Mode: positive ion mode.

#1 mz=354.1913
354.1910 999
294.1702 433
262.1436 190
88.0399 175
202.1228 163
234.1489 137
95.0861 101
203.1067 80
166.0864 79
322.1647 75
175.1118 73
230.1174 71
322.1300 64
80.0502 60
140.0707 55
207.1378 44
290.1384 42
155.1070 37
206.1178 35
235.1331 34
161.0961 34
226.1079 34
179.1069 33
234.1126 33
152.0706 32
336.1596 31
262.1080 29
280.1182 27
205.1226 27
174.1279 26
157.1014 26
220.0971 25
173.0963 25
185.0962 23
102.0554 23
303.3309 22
Ion C18H28NO6+, likely [M+H]+ of C18H27NO6; structure open. It comes off at 457 s.
Possible structures for C18H27NO6 [M+H]+ (probability): COC(=O)CC1C(C(C)=CC=CC(C)C(=O)OC)CNC1C(=O)OC (in silico), p=0.14; not listed, p=0.86
Assigned peaks: 354.1910 precursor; 322.1647 C17H24NO5+ (loss of CH4O); 294.1702 C16H24NO4+ (loss of C2H4O2); 280.1182 C14H18NO5+ (loss of C4H10O); 262.1436 C15H20NO3+ (loss of C3H8O3); 235.1331 C14H19O3+; 234.1489 C14H20NO2+; 234.1126 C13H16NO3+; 226.1079 C11H16NO4+; 220.0971 C12H14NO3+; 207.1378 C13H19O2+; 206.1178 C12H16NO2+; 205.1226 C13H17O2+; 203.1067 C13H15O2+; 202.1228 C13H16NO+; 185.0962 C13H13O+; 179.1069 C11H15O2+; 175.1118 C12H15O+; 174.1279 C12H16N+; 173.0963 C12H13O+; 166.0864 C9H12NO2+; 161.0961 C11H13O+; 157.1014 C12H13+; 155.1070 C9H15O2+; 152.0706 C8H10NO2+; 140.0707 C7H10NO2+; 102.0554 C4H8NO2+; 95.0861 C7H11+; 88.0399 C3H6NO2+; 80.0502 C5H6N+

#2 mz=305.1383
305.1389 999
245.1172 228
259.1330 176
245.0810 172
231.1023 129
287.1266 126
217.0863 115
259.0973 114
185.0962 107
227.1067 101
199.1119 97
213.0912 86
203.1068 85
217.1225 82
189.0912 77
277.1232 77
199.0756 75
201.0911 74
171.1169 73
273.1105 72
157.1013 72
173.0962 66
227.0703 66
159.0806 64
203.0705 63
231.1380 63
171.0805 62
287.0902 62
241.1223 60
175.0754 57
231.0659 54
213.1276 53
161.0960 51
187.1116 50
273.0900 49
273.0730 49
Composition C17H21O5+; not identified further. It comes off at 461 s.
Assigned peaks: 305.1389 precursor; 259.1330 C16H19O3+ (loss of CH2O2); 259.0973 C15H15O4+ (loss of C2H6O); 245.1172 C15H17O3+ (loss of C2H4O2); 245.0810 C14H13O4+ (loss of C3H8O); 241.1223 C16H17O2+ (loss of CH2O2 + H2O); 231.1380 C15H19O2+ (loss of C2H2O3); 231.1023 C14H15O3+ (loss of C3H6O2); 231.0659 C13H11O4+ (loss of C4H10O); 227.1067 C15H15O2+ (loss of C2H6O3); 227.0703 C14H11O3+ (loss of C3H10O2); 217.1225 C14H17O2+ (loss of C3H4O3); 217.0863 C13H13O3+ (loss of C4H8O2); 213.1276 C15H17O+ (loss of C2H4O4); 213.0912 C14H13O2+ (loss of C3H8O3); 203.1068 C13H15O2+; 203.0705 C12H11O3+; 201.0911 C13H13O2+; 199.1119 C14H15O+; 199.0756 C13H11O2+; 189.0912 C12H13O2+; 187.1116 C13H15O+; 185.0962 C13H13O+; 175.0754 C11H11O2+; 173.0962 C12H13O+; 171.1169 C13H15+; 171.0805 C12H11O+; 161.0960 C11H13O+; 159.0806 C11H11O+; 157.1013 C12H13+

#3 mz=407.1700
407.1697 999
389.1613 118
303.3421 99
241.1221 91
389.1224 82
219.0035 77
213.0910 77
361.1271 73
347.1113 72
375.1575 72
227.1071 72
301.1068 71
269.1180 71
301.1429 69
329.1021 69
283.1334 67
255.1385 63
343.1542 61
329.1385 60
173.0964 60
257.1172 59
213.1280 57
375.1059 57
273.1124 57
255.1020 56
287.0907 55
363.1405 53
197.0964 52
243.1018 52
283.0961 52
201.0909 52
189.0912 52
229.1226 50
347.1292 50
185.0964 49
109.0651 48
Composition C21H27O8+; not identified further. It comes off at 462 s.
Possible structures for C21H26O8 [M+H]+ (probability): Ailantinol A, COC(=O)C(C)C1CC(=O)OC2CC3C(C)=CC(=O)C(O)C3(C)C3C(=O)OCC213, p=0.19; not listed, p=0.81
Assigned peaks: 407.1697 precursor; 389.1613 C21H25O7+ (loss of H2O); 343.1542 C20H23O5+ (loss of CH2O2 + H2O); 329.1385 C19H21O5+ (loss of C2H6O3); 329.1021 C18H17O6+ (loss of C3H10O2); 283.1334 C18H19O3+; 273.1124 C16H17O4+; 269.1180 C17H17O3+; 257.1172 C16H17O3+; 255.1385 C17H19O2+; 255.1020 C16H15O3+; 243.1018 C15H15O3+; 229.1226 C15H17O2+; 227.1071 C15H15O2+; 213.1280 C15H17O+; 213.0910 C14H13O2+; 201.0909 C13H13O2+; 197.0964 C14H13O+; 189.0912 C12H13O2+; 185.0964 C13H13O+; 173.0964 C12H13O+; 109.0651 C7H9O+

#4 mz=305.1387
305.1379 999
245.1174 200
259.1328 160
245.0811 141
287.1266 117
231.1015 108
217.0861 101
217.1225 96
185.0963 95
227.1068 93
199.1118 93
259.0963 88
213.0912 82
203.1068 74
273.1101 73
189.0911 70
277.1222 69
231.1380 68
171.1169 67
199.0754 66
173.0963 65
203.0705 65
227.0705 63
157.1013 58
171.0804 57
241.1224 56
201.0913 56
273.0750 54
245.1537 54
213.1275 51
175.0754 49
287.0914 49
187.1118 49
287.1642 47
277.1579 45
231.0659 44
Composition C17H21O5+; not identified further. It comes off at 468 s.
Assigned peaks: 305.1379 precursor; 259.1328 C16H19O3+ (loss of CH2O2); 245.1174 C15H17O3+ (loss of C2H4O2); 245.0811 C14H13O4+ (loss of C3H8O); 241.1224 C16H17O2+ (loss of CH2O2 + H2O); 231.1380 C15H19O2+ (loss of C2H2O3); 231.1015 C14H15O3+ (loss of C3H6O2); 231.0659 C13H11O4+ (loss of C4H10O); 227.1068 C15H15O2+ (loss of C2H6O3); 227.0705 C14H11O3+ (loss of C3H10O2); 217.1225 C14H17O2+ (loss of C3H4O3); 217.0861 C13H13O3+ (loss of C4H8O2); 213.1275 C15H17O+ (loss of C2H4O4); 213.0912 C14H13O2+ (loss of C3H8O3); 203.1068 C13H15O2+; 203.0705 C12H11O3+; 201.0913 C13H13O2+; 199.1118 C14H15O+; 199.0754 C13H11O2+; 189.0911 C12H13O2+; 187.1118 C13H15O+; 185.0963 C13H13O+; 175.0754 C11H11O2+; 173.0963 C12H13O+; 171.1169 C13H15+; 171.0804 C12H11O+; 157.1013 C12H13+

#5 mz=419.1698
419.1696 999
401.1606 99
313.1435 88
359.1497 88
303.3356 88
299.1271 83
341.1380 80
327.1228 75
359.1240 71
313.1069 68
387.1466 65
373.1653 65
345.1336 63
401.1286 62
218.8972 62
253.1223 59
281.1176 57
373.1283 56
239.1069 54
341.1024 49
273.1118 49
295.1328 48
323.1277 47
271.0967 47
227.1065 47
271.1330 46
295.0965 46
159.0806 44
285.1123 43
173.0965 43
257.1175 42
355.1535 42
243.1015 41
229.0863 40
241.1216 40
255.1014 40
Composition C22H27O8+; not identified further. It comes off at 473 s.
Assigned peaks: 419.1696 precursor; 401.1606 C22H25O7+ (loss of H2O); 387.1466 C21H23O7+ (loss of CH4O); 373.1653 C21H25O6+ (loss of CH2O2); 373.1283 C20H21O7+ (loss of C2H6O); 359.1497 C20H23O6+ (loss of C2H4O2); 345.1336 C19H21O6+ (loss of C3H6O2); 341.1024 C19H17O6+ (loss of C3H10O2); 327.1228 C19H19O5+ (loss of C3H8O3); 323.1277 C20H19O4+ (loss of C2H8O4); 313.1435 C19H21O4+; 313.1069 C18H17O5+; 295.1328 C19H19O3+; 285.1123 C17H17O4+; 281.1176 C18H17O3+; 271.1330 C17H19O3+; 271.0967 C16H15O4+; 257.1175 C16H17O3+; 255.1014 C16H15O3+; 253.1223 C17H17O2+; 243.1015 C15H15O3+; 239.1069 C16H15O2+; 229.0863 C14H13O3+; 227.1065 C15H15O2+; 173.0965 C12H13O+; 159.0806 C11H11O+

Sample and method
Listed for the study as a whole: Synechococcus, environmental samples
MS platform: Orbitrap QExactive HF
Preparation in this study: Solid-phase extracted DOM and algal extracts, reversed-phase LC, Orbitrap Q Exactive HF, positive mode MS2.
This injection: material: marine DOM
Project: DOM Interlab-LCMS 2021 - lab15
Tags: DOM, Interlab Study
Accession: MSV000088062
